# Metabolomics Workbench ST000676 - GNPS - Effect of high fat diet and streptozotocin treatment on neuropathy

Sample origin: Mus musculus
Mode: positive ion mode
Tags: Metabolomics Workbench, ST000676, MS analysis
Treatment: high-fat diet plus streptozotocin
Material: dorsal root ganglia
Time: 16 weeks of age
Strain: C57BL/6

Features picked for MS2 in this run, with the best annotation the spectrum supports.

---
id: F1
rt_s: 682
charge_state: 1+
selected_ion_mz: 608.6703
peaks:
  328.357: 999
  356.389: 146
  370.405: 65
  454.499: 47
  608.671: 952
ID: Main product ions: 356.389 C23H50NO+, 328.357 C21H46NO+. The ion is C41H86NO+.

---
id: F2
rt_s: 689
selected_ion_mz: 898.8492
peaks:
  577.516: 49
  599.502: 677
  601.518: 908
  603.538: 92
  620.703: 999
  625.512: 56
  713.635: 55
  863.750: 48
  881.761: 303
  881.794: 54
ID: Not annotated.

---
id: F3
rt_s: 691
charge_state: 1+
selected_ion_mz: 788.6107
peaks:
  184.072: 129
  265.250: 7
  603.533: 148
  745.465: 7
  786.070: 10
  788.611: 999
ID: Fragments: 603.533 C39H71O4+, 184.072 C5H15NO4P+. [M+H]+ of PC 36:1, C44H86NO8P (rule-based lipid annotation). Sum composition; the individual chains are not resolved.

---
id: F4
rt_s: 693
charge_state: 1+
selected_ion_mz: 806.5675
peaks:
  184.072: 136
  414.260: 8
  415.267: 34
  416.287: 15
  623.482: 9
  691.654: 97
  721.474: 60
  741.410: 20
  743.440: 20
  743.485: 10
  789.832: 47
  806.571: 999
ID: Main product ions: 721.474 C41H70O8P+, 414.260 C18H41NO7P+. PC 38:6, C46H80NO8P, [M+H]+; phosphatidylcholine by its class-specific fragments.

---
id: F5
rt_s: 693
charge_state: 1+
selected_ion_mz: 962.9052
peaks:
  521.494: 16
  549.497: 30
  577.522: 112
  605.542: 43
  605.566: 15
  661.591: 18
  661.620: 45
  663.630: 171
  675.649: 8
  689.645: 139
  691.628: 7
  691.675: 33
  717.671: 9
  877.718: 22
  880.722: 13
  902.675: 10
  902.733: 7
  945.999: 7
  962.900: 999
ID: Fragments: 717.671 C47H89O4+, 689.645 C45H85O4+, 663.630 C43H83O4+, 577.522 C37H69O4+. [M+NH4]+ of TG 58:1, C61H116O6 (rule-based lipid annotation). Only the total of carbons and double bonds is known.

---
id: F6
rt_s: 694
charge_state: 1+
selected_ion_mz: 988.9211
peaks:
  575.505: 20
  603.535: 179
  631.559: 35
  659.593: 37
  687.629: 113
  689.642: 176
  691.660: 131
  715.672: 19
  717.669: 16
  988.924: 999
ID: Fragment formulas: 689.642 C45H85O4+, 603.535 C39H71O4+. [M+NH4]+ of TG 60:2, C63H118O6 (rule-based lipid annotation). Only the total of carbons and double bonds is known.

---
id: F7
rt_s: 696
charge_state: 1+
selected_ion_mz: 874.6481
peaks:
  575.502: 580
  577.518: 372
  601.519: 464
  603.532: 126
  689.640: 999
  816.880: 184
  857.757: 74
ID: Peaks explained: 689.640 C45H85O4+, 603.532 C39H71O4+, 601.519 C39H69O4+, 577.518 C37H69O4+, 575.502 C37H67O4+. Fragments are those of a phosphatidylserine. Mass fits PS 42:1, C48H92NO10P, as [M+H]+.

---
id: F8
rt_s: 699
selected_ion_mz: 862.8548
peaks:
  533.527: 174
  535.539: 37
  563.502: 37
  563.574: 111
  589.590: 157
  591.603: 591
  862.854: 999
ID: No annotation.

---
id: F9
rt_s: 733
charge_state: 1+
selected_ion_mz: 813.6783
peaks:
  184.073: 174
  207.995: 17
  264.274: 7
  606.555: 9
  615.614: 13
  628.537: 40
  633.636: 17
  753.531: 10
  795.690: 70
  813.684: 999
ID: Fragments: 633.636 C46H81+, 615.614 C41H79N2O+, 606.555 C35H77NO4P+, 184.073 C5H15NO4P+. [M+H]+ of SM 42:2;O2, C47H93N2O6P (rule-based lipid annotation).
